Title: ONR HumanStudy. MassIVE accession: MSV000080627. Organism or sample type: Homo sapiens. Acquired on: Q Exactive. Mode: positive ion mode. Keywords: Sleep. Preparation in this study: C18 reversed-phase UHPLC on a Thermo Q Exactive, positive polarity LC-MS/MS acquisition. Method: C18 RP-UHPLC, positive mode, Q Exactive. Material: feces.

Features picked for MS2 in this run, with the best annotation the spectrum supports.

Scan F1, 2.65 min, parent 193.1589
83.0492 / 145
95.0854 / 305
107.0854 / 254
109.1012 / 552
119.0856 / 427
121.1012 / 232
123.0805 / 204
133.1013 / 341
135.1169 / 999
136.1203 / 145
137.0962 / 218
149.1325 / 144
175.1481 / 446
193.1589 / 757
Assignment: Composition C13H21O+; not identified further.
Peaks:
- 83.0492 = C5H7O+
- 95.0854 = C7H11+ (C6H10O lost)
- 107.0854 = C8H11+ (C5H10O lost)
- 109.1012 = C8H13+ (C5H8O lost)
- 119.0856 = C9H11+ (C4H10O lost)
- 133.1013 = C10H13+ (C3H8O lost)
- 135.1169 = C10H15+ (C3H6O lost)
- 137.0962 = C9H13O+ (C4H8 lost)
- 149.1325 = C11H17+ (C2H4O lost)
- 175.1481 = C13H19+ (H2O lost)
- 193.1589 = precursor

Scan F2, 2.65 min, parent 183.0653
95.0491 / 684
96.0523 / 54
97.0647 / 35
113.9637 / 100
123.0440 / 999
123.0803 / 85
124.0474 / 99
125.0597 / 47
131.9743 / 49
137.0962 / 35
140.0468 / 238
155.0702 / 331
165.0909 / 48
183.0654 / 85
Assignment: C9H11O4+; most likely C9H10O4 as [M+H]+. No structure assigned.
Peaks:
- 95.0491 = C6H7O+ (C3H4O3 lost)
- 123.0440 = C7H7O2+ (C2H4O2 lost)
- 125.0597 = C7H9O2+ (C2H2O2 lost)
- 155.0702 = C8H11O3+ (CO lost)
- 183.0654 = precursor
Ranked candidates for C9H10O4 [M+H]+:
- Syringaldehyde, COc1cc(C=O)cc(OC)c1O (14%)
- 5-hydroxy-2,4-dimethoxybenzaldehyde, COc1cc(OC)c(C=O)cc1O (3%)
- 4-hydroxy-2,5-dimethoxybenzaldehyde, COc1cc(C=O)c(OC)cc1O (3%)
- none of these (80%)

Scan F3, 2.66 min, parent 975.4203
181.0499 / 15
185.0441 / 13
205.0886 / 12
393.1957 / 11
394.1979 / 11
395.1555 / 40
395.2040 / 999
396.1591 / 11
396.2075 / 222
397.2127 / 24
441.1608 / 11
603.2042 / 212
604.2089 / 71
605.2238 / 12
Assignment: No confident match or formula.

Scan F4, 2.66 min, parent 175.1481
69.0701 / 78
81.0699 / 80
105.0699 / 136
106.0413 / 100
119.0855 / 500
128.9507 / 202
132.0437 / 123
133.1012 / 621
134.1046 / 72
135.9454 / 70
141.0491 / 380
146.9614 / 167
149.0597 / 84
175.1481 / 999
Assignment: Composition C13H19+; not identified further.
Peaks:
- 69.0701 = C5H9+
- 81.0699 = C6H9+ (C7H10 lost)
- 105.0699 = C8H9+ (C5H10 lost)
- 119.0855 = C9H11+ (C4H8 lost)
- 133.1012 = C10H13+ (C3H6 lost)
- 175.1481 = precursor

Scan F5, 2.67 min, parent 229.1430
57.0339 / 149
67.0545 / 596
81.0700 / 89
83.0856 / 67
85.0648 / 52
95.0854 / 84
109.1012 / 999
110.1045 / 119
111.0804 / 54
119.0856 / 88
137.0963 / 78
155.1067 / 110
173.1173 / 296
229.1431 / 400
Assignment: C12H21O4+; most likely C12H20O4 as [M+H]+. No structure assigned.
Peaks:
- 57.0339 = C3H5O+
- 67.0545 = C5H7+
- 81.0700 = C6H9+
- 83.0856 = C6H11+
- 85.0648 = C5H9O+
- 95.0854 = C7H11+
- 109.1012 = C8H13+
- 111.0804 = C7H11O+
- 119.0856 = C9H11+
- 137.0963 = C9H13O+ (C3H8O3 lost)
- 155.1067 = C9H15O2+ (C3H6O2 lost)
- 173.1173 = C9H17O3+ (C3H4O lost)
- 229.1431 = precursor

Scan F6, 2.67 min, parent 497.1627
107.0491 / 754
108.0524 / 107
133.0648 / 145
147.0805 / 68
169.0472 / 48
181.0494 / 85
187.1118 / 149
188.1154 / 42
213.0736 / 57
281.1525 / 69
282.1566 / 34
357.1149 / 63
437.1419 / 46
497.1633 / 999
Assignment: C21H30NaO12+; most likely C21H30O12 as [M+Na]+. No structure assigned.
Peaks:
- 107.0491 = C7H7O+
- 133.0648 = C9H9O+
- 147.0805 = C10H11O+
- 169.0472 = C6H10NaO4+
- 181.0494 = C9H9O4+
- 187.1118 = C13H15O+
- 213.0736 = C8H14NaO5+
- 437.1419 = C19H26NaO10+ (C2H4O2 lost)
- 497.1633 = precursor

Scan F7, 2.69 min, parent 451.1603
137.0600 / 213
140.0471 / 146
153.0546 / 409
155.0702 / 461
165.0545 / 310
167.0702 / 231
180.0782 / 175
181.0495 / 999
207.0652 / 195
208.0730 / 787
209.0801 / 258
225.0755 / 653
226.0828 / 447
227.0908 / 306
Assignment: Composition C22H27O10+; not identified further. Likely class: Organooxygen compounds.
Peaks:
- 137.0600 = C8H9O2+
- 153.0546 = C8H9O3+
- 155.0702 = C8H11O3+
- 165.0545 = C9H9O3+
- 167.0702 = C9H11O3+
- 181.0495 = C9H9O4+
- 207.0652 = C11H11O4+
- 209.0801 = C11H13O4+
- 225.0755 = C11H13O5+
- 227.0908 = C11H15O5+

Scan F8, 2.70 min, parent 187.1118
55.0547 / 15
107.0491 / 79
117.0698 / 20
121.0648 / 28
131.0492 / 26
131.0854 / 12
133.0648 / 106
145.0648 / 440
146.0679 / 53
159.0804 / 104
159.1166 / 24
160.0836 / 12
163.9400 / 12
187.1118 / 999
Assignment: Composition C13H15O+; not identified further.
Peaks:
- 107.0491 = C7H7O+ (C6H8 lost)
- 117.0698 = C9H9+ (C4H6O lost)
- 121.0648 = C8H9O+ (C5H6 lost)
- 131.0492 = C9H7O+ (C4H8 lost)
- 133.0648 = C9H9O+ (C4H6 lost)
- 145.0648 = C10H9O+ (C3H6 lost)
- 159.0804 = C11H11O+ (C2H4 lost)
- 159.1166 = C12H15+ (CO lost)
- 187.1118 = precursor

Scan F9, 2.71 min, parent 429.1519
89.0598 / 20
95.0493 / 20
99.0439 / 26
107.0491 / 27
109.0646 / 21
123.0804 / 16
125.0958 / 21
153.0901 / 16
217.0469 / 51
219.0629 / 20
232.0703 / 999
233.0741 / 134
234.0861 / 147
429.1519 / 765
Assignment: C21H26NaO8+; most likely C21H26O8 as [M+Na]+. No structure assigned.
Peaks:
- 217.0469 = C10H10NaO4+
- 429.1519 = precursor
Ranked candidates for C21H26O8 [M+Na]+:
- COc1cc(C(O)C(CO)Oc2c(OC)cc(C=CCO)cc2OC)ccc1O (16%)
- none of these (84%)

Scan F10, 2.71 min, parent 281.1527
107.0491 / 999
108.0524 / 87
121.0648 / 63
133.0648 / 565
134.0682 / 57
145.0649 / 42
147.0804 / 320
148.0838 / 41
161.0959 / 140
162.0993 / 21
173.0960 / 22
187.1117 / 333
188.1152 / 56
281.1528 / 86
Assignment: Composition C19H21O2+; not identified further.
Peaks:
- 107.0491 = C7H7O+
- 121.0648 = C8H9O+
- 133.0648 = C9H9O+
- 145.0649 = C10H9O+
- 147.0804 = C10H11O+
- 161.0959 = C11H13O+
- 187.1117 = C13H15O+ (C6H6O lost)
- 281.1528 = precursor

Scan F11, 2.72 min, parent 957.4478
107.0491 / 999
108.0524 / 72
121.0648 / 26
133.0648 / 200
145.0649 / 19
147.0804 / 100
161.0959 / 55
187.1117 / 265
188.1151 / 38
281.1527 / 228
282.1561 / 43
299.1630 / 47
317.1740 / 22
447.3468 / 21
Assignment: Composition C50H69O18+; not identified further.
Peaks:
- 107.0491 = C7H7O+
- 133.0648 = C9H9O+
- 147.0804 = C10H11O+
- 161.0959 = C11H13O+
- 187.1117 = C13H15O+
- 281.1527 = C19H21O2+
- 299.1630 = C19H23O3+
Ranked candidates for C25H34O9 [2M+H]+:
- OCC1OC(OC(CCc2ccc(O)cc2)CC(O)CCc2ccc(O)cc2)C(O)C(O)C1O (30%)
- none of these (70%)

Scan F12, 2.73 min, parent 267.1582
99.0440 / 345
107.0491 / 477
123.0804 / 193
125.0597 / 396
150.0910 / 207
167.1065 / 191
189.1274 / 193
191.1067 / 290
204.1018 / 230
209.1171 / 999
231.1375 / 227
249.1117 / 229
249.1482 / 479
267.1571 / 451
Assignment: Composition C15H23O4+; not identified further.
Peaks:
- 99.0440 = C5H7O2+
- 107.0491 = C7H7O+
- 125.0597 = C7H9O2+
- 167.1065 = C10H15O2+
- 189.1274 = C13H17O+ (C2H6O3 lost)
- 191.1067 = C12H15O2+ (C3H8O2 lost)
- 209.1171 = C12H17O3+ (C3H6O lost)
- 231.1375 = C15H19O2+ (2 H2O lost)
- 249.1482 = C15H21O3+ (H2O lost)
- 267.1571 = precursor
